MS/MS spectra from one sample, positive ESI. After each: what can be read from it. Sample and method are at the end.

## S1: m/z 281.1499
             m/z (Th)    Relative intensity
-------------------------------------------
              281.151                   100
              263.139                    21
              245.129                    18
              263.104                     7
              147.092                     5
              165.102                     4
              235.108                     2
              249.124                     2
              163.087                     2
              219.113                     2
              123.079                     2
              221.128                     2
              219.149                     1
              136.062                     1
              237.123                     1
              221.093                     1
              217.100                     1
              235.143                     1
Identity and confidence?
Composition C14H21N2O4+; not identified further. (p = 0.99). Retention time: 0.7 min.
Fragment ions: 147.092 = C9H11N2+; 163.087 = C9H11N2O+; 165.102 = C9H13N2O+; 219.113 = C12H15N2O2+; 219.149 = C13H19N2O+; 221.093 = C11H13N2O3+; 221.128 = C12H17N2O2+; 235.108 = C12H15N2O3+; 235.143 = C13H19N2O2+; 237.123 = C12H17N2O3+; 245.129 = C14H17N2O2+; 249.124 = C13H17N2O3+; 263.139 = C14H19N2O3+; 281.151 = precursor

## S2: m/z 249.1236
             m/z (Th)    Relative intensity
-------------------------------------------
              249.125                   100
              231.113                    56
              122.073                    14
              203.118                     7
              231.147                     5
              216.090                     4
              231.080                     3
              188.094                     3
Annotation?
Unassigned. Retention time: 0.7 min.

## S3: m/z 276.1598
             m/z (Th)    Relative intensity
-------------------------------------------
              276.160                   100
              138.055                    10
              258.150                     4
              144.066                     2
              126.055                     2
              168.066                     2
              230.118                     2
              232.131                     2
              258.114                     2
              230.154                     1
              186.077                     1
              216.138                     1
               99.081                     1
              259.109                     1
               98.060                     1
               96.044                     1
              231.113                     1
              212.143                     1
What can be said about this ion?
Composition C16H22NO3+; not identified further. (p = 1.00). Retention time: 0.7 min.
Fragment ions: 96.044 = C5H6NO+; 98.060 = C5H8NO+; 99.081 = C6H11O+; 126.055 = C6H8NO2+; 138.055 = C7H8NO2+; 144.066 = C6H10NO3+; 168.066 = C8H10NO3+; 212.143 = C15H18N+; 216.138 = C14H18NO+; 230.118 = C14H16NO2+; 230.154 = C15H20NO+; 258.150 = C16H20NO2+; 276.160 = precursor

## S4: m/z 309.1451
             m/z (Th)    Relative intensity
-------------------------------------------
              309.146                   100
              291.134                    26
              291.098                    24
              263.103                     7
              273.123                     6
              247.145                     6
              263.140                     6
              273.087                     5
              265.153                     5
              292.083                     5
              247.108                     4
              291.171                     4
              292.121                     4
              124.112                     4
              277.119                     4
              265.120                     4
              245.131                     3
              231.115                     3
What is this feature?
Composition C15H21N2O5+; not identified further. (p = 0.99). Retention time: 0.7 min.
Fragment ions: 124.112 = C8H14N+; 247.108 = C13H15N2O3+; 247.145 = C14H19N2O2+; 263.103 = C13H15N2O4+; 263.140 = C14H19N2O3+; 273.123 = C15H17N2O3+; 277.119 = C14H17N2O4+; 291.134 = C15H19N2O4+; 309.146 = precursor

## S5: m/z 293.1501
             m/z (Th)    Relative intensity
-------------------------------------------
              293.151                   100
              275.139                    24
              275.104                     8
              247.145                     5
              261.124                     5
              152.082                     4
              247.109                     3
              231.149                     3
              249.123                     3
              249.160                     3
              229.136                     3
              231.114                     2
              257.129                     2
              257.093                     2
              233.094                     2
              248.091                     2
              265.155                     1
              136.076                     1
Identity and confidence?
Composition C15H21N2O4+; not identified further. (p = 0.99). Retention time: 0.7 min.
Fragment ions: 136.076 = C8H10NO+; 231.149 = C14H19N2O+; 247.145 = C14H19N2O2+; 249.123 = C13H17N2O3+; 249.160 = C14H21N2O2+; 257.129 = C15H17N2O2+; 261.124 = C14H17N2O3+; 265.155 = C14H21N2O3+; 275.139 = C15H19N2O3+; 293.151 = precursor

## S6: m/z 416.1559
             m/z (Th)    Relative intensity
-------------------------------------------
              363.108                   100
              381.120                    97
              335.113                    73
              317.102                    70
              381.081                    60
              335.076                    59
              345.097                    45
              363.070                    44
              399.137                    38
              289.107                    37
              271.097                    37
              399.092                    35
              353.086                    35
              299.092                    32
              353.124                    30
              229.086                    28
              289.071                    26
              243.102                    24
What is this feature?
Likely formula C18H22O10 ([M+NH4]+, ion C18H26NO10+). (p = 0.99). Retention time: 0.7 min.
Fragment ions: 243.102 = C15H15O3+; 271.097 = C16H15O4+; 289.071 = C15H13O6+; 289.107 = C16H17O5+; 299.092 = C17H15O5+; 317.102 = C17H17O6+; 335.076 = C16H15O8+; 335.113 = C17H19O7+; 345.097 = C18H17O7+; 353.124 = C17H21O8+; 363.108 = C18H19O8+

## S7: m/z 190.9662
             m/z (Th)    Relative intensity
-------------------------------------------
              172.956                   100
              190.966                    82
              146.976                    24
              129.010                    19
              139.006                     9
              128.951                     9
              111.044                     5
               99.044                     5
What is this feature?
Likely formula C7H4Cl2O2 ([M+H]+, ion C7H5Cl2O2+). (p = 0.98). Retention time: 0.9 min.
Fragment ions: 146.976 = C6H5Cl2+; 172.956 = C7H3Cl2O+; 190.966 = precursor

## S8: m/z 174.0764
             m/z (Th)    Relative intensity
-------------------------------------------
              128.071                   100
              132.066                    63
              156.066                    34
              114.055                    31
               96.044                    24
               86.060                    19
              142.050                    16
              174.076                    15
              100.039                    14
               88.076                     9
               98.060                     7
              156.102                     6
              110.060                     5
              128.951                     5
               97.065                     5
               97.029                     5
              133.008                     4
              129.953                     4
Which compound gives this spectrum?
Likely formula C7H11NO4 ([M+H]+, ion C7H12NO4+). (p = 0.97). Retention time: 0.9 min.
Fragment ions: 86.060 = C4H8NO+; 88.076 = C4H10NO+; 96.044 = C5H6NO+; 97.029 = C5H5O2+; 97.065 = C6H9O+; 98.060 = C5H8NO+; 100.039 = C4H6NO2+; 110.060 = C6H8NO+; 114.055 = C5H8NO2+; 128.071 = C6H10NO2+; 132.066 = C5H10NO3+; 142.050 = C6H8NO3+; 156.066 = C7H10NO3+; 174.076 = precursor

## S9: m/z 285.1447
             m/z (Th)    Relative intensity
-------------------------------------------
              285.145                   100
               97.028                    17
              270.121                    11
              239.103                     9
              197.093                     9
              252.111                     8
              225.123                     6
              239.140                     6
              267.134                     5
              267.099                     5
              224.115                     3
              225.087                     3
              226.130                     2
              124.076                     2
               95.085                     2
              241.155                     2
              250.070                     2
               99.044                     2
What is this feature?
Likely formula C13H20N2O5 ([M+H]+, ion C13H21N2O5+). Class: Carboxylic acids and derivatives. (p = 0.95). Retention time: 0.9 min.
Chance of each structure for C13H20N2O5 [M+H]+: Palythene, CC=CNC1=C(OC)C(=NCC(=O)O)CC(O)(CO)C1 (0.30); other (0.70)
Fragment ions: 95.085 = C7H11+; 97.028 = C5H5O2+; 99.044 = C5H7O2+; 124.076 = C7H10NO+; 197.093 = C9H13N2O3+; 224.115 = C11H16N2O3+•; 225.087 = C10H13N2O4+; 225.123 = C11H17N2O3+; 226.130 = C11H18N2O3+•; 239.103 = C11H15N2O4+; 239.140 = C12H19N2O3+; 241.155 = C12H21N2O3+; 252.111 = C12H16N2O4+•; 267.134 = C13H19N2O4+; 270.121 = C12H18N2O5+•; 285.145 = precursor

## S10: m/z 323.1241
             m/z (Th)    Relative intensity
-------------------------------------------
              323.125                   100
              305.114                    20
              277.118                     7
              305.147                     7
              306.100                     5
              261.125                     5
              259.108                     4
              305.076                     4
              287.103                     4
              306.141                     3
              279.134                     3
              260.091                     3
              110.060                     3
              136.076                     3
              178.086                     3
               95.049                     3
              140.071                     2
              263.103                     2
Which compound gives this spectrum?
Composition C15H19N2O6+; not identified further. (p = 0.99). Retention time: 1.0 min.
Fragment ions: 95.049 = C6H7O+; 110.060 = C6H8NO+; 136.076 = C8H10NO+; 140.071 = C7H10NO2+; 178.086 = C10H12NO2+; 259.108 = C14H15N2O3+; 260.091 = C14H14NO4+; 263.103 = C13H15N2O4+; 277.118 = C14H17N2O4+; 279.134 = C14H19N2O4+; 287.103 = C15H15N2O4+; 305.114 = C15H17N2O5+; 323.125 = precursor

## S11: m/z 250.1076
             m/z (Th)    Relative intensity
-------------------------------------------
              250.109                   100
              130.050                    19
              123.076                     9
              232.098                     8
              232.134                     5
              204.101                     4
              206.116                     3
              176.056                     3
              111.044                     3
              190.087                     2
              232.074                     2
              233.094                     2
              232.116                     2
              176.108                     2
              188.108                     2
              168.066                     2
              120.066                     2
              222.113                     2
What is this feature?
Composition C13H16NO4+; not identified further. (p = 0.99). Retention time: 1.0 min.
Fragment ions: 111.044 = C6H7O2+; 120.066 = C4H10NO3+; 130.050 = C5H8NO3+; 168.066 = C8H10NO3+; 176.108 = C11H14NO+; 188.108 = C12H14NO+; 190.087 = C11H12NO2+; 204.101 = C12H14NO2+; 222.113 = C12H16NO3+; 232.074 = C13H12O4+•; 232.098 = C13H14NO3+; 250.109 = precursor

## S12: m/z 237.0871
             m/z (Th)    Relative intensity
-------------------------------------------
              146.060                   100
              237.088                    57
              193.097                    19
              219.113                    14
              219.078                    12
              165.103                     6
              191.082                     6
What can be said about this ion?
Composition C11H13N2O4+; not identified further. (p = 0.99). Retention time: 1.0 min.
Chance of each structure for C11H12N2O4 [M+H]+: 3-(3-hydroxy-2-oxo-2,3-dihydro-1H-indol-3-yl)-alanine, NC(CC1(O)C(=O)Nc2ccccc21)C(=O)O (0.34); O=C(O)C(Cc1c[nH]c2ccc(O)cc12)NO (0.06); Formylkynurenine, NC(CC(=O)c1ccccc1NC=O)C(=O)O (0.04); other (0.56)
Fragment ions: 146.060 = C9H8NO+; 165.103 = C9H13N2O+; 191.082 = C10H11N2O2+; 193.097 = C10H13N2O2+; 237.088 = precursor

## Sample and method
Source given for the study: environmental samples
Instrument: Q Exactive
Study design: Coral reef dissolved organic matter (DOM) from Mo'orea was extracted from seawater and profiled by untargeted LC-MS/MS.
Material: seawater DOM (PPL extract)
Method: Q Exactive LC-MS/MS, PPL extract
Setting: coral reef, Mo'orea
Project: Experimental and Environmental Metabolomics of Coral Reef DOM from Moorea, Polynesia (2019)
